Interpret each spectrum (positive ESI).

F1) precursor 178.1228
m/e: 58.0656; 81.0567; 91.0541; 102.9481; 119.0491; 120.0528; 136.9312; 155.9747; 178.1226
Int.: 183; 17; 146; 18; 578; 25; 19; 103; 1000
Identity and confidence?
Ion formula C11H16NO+; adduct and structure open. Likely class: Benzene and substituted derivatives. Elutes at 1.8 min.
Annotated peaks: 58.0656 C3H8N+ loss of C8H8O; 91.0541 C7H7+ loss of C4H9NO; 119.0491 C8H7O+ loss of C3H9N; 178.1226 C11H16NO+ (precursor)
Possible structures for C11H16NO [M]+ (probability): 18% (3-formylphenyl)methyl-trimethylazanium, C[N+](C)(C)Cc1cccc(C=O)c1; 18% (2-formylphenyl)methyl-trimethylazanium, C[N+](C)(C)Cc1ccccc1C=O; 16% trimethyl(phenacyl)azanium, C[N+](C)(C)CC(=O)c1ccccc1; 4% (4-formylphenyl)methyl-trimethylazanium, C[N+](C)(C)Cc1ccc(C=O)cc1; 44% something else

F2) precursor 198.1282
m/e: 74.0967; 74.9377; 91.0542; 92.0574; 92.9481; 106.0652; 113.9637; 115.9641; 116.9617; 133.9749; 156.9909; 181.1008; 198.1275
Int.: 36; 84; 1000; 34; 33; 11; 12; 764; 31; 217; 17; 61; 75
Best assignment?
Ion formula C14H16N+; adduct and structure open. Likely class: Benzene and substituted derivatives. Elutes at 2.0 min.
Annotated peaks: 91.0542 C7H7+ loss of C7H9N; 181.1008 C14H13+ loss of NH3; 198.1275 C14H16N+ (precursor)

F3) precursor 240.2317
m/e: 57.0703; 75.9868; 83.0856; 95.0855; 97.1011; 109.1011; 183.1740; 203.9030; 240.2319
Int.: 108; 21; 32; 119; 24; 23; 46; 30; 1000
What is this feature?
Ion formula C15H30NO+; adduct and structure open. Likely class: Fatty Acyls. Elutes at 2.3 min.
Annotated peaks: 57.0703 C4H9+ loss of C11H21NO; 83.0856 C6H11+ loss of C9H19NO; 95.0855 C7H11+ loss of C8H19NO; 97.1011 C7H13+ loss of C8H17NO; 109.1011 C8H13+ loss of C7H17NO; 183.1740 C12H23O+ loss of C3H7N; 240.2319 C15H30NO+ (precursor)
Possible structures for C15H31NO2 [M+H-H2O]+ (probability): 25% Lauric isopropanolamide, CCCCCCCCCCCC(=O)NCC(C)O; 4% N-(3-hydroxypropyl)dodecanamide, CCCCCCCCCCCC(=O)NCCCO; 71% something else

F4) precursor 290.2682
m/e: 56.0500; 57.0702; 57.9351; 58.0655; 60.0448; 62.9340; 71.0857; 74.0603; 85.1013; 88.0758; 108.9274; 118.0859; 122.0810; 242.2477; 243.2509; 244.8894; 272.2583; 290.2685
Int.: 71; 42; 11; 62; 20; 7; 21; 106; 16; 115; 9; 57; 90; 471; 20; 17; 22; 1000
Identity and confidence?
Ion formula C16H36NO3+; adduct and structure open. Likely class: Organonitrogen compounds. Elutes at 2.3 min.
Annotated peaks: 56.0500 C3H6N+; 57.0702 C4H9+; 58.0655 C3H8N+; 60.0448 C2H6NO+; 71.0857 C5H11+; 74.0603 C3H8NO+; 88.0758 C4H10NO+; 118.0859 C5H12NO2+ loss of C11H24O; 122.0810 C4H12NO3+ loss of C12H24; 242.2477 C15H32NO+ loss of CH4O2; 272.2583 C16H34NO2+ loss of H2O; 290.2685 C16H36NO3+ (precursor)

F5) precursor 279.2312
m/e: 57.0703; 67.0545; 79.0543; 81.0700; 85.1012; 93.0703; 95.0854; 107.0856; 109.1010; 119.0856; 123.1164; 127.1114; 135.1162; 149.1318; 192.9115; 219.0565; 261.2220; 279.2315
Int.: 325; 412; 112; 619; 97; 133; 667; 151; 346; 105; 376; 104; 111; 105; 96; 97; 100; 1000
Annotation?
Ion formula C18H31O2+; adduct and structure open. Likely class: Fatty Acyls. Elutes at 2.4 min.
Annotated peaks: 57.0703 C4H9+; 67.0545 C5H7+; 79.0543 C6H7+; 81.0700 C6H9+ loss of C12H22O2; 85.1012 C6H13+ loss of C12H18O2; 93.0703 C7H9+ loss of C11H22O2; 95.0854 C7H11+ loss of C11H20O2; 107.0856 C8H11+ loss of C10H20O2; 109.1010 C8H13+ loss of C10H18O2; 119.0856 C9H11+ loss of C9H20O2; 123.1164 C9H15+ loss of C9H16O2; 127.1114 C8H15O+ loss of C10H16O; 135.1162 C10H15+ loss of C8H16O2; 149.1318 C11H17+ loss of C7H14O2; 261.2220 C18H29O+ loss of H2O; 279.2315 C18H31O2+ (precursor)

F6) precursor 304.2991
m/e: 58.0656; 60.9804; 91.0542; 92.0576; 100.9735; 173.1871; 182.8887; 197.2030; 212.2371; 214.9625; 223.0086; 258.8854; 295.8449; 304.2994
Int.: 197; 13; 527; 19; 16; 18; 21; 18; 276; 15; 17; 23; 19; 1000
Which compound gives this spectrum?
Benzododecinium, CCCCCCCCCCCC[N+](C)(C)Cc1ccccc1 or a close isomer (C21H38N, [M]+). Likely class: Benzene and substituted derivatives. Elutes at 2.5 min.
Annotated peaks: 58.0656 C3H8N+; 91.0542 C7H7+; 212.2371 C14H30N+ loss of C7H8; 304.2994 C21H38N+ (precursor)
Possible structures for C21H38N [M]+ (probability): 48% Benzododecinium, CCCCCCCCCCCC[N+](C)(C)Cc1ccccc1; 52% something else

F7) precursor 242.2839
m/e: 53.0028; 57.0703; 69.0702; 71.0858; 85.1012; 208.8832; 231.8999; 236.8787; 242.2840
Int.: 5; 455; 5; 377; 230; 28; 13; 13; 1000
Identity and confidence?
Ion formula C16H36N+; adduct and structure open. Likely class: Organonitrogen compounds. Elutes at 2.6 min.
Annotated peaks: 57.0703 C4H9+ loss of C12H27N; 71.0858 C5H11+ loss of C11H25N; 85.1012 C6H13+ loss of C10H23N; 242.2840 C16H36N+ (precursor)

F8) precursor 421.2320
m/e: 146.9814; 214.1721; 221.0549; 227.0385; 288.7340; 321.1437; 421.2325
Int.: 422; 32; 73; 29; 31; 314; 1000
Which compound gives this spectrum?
Ion C18H39NaO7P+, likely [M+Na]+ of C18H39O7P; structure open. Likely class: Organic phosphoric acids and derivatives. Elutes at 2.6 min.
Annotated peaks: 146.9814 C2H5NaO4P+; 221.0549 C6H15NaO5P+; 321.1437 C12H27NaO6P+ loss of C6H12O; 421.2325 C18H39NaO7P+ (precursor)

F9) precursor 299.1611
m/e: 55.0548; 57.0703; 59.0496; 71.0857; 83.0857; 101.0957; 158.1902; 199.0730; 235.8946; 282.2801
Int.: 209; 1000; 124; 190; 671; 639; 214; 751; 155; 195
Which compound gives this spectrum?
Tentative: Bis(2-butoxyethyl) hydrogen phosphate (C12H27O6P, [M+H]+), CCCCOCCOP(=O)(O)OCCOCCCC, or a close isomer. Elutes at 2.6 min.
Annotated peaks: 55.0548 C4H7+; 57.0703 C4H9+; 59.0496 C3H7O+; 83.0857 C6H11+; 101.0957 C6H13O+ loss of C6H15O5P; 199.0730 C6H16O5P+ loss of C6H12O

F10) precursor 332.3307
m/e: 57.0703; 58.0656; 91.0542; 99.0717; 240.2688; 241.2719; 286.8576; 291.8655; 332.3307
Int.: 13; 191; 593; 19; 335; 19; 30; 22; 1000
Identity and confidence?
Ion formula C23H42N+; adduct and structure open. Likely class: Benzene and substituted derivatives. Elutes at 2.7 min.
Annotated peaks: 58.0656 C3H8N+; 91.0542 C7H7+; 240.2688 C16H34N+ loss of C7H8; 332.3307 C23H42N+ (precursor)

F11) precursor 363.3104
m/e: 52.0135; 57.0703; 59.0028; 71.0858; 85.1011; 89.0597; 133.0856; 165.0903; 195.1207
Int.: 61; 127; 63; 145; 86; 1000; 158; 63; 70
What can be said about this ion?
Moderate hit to 3,6,9,12-Tetraoxatetracosan-1-ol, CCCCCCCCCCCCOCCOCCOCCOCCO; C20H42O5 as [M+H]+. The formula is firmer than the structure. Branching and double-bond position are not determined by this spectrum. Elutes at 2.7 min.
Annotated peaks: 57.0703 C4H9+; 71.0858 C5H11+; 85.1011 C6H13+

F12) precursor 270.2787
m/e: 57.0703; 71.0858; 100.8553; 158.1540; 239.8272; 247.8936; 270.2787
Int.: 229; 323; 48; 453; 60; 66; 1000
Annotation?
Ion C17H36NO+, likely [M+H]+ of C17H35NO; structure open. Elutes at 2.9 min.
Annotated peaks: 57.0703 C4H9+; 71.0858 C5H11+ loss of C12H25NO; 158.1540 C9H20NO+ loss of C8H16; 270.2787 C17H36NO+ (precursor)
Possible structures for C17H35NO [M+H]+ (probability): 15% N,N-bis(2-ethylhexyl)formamide, CCCCC(CC)CN(C=O)CC(CC)CCCC; 6% N,N-dioctylformamide, CCCCCCCCN(C=O)CCCCCCCC; 4% N-octylnonanamide, CCCCCCCCNC(=O)CCCCCCCC; 75% something else

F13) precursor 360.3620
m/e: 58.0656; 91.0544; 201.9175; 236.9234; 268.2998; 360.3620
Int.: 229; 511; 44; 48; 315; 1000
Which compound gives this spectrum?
Cetalkonium, CCCCCCCCCCCCCCCC[N+](C)(C)Cc1ccccc1 or a close isomer (C25H46N, [M]+). Likely class: Benzene and substituted derivatives. Elutes at 3.1 min.
Annotated peaks: 58.0656 C3H8N+; 91.0544 C7H7+; 268.2998 C18H38N+ loss of C7H8; 360.3620 C25H46N+ (precursor)
Possible structures for C25H46N [M]+ (probability): 97% Cetalkonium, CCCCCCCCCCCCCCCC[N+](C)(C)Cc1ccccc1; 3% something else

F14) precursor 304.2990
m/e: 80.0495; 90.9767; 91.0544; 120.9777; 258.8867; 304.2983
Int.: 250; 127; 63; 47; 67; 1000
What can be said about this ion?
Ion formula C21H38N+; adduct and structure open. Likely class: Pyridines and derivatives. Elutes at 3.1 min.
Annotated peaks: 80.0495 C5H6N+; 91.0544 C7H7+; 304.2983 C21H38N+ (precursor)

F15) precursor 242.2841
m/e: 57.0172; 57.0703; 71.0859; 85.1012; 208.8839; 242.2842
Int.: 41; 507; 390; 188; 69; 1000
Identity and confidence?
Ion formula C16H36N+; adduct and structure open. Likely class: Organonitrogen compounds. Elutes at 3.4 min.
Annotated peaks: 57.0703 C4H9+ loss of C12H27N; 71.0859 C5H11+ loss of C11H25N; 85.1012 C6H13+ loss of C10H23N; 242.2842 C16H36N+ (precursor)

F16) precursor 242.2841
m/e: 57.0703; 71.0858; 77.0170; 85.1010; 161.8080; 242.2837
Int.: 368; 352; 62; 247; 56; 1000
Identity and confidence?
Ion formula C16H36N+; adduct and structure open. Likely class: Organonitrogen compounds. Elutes at 15.8 min.
Annotated peaks: 57.0703 C4H9+ loss of C12H27N; 71.0858 C5H11+ loss of C11H25N; 85.1010 C6H13+ loss of C10H23N; 242.2837 C16H36N+ (precursor)

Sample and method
Organism listed for the study: Mus musculus
Instrument: Q Exactive
Sample metadata: method: C18 reverse phase, positive ESI, Q Exactive
Data set: ABX 3D Mouse Plates 17-21
Keywords: Antibiotics, mouse models
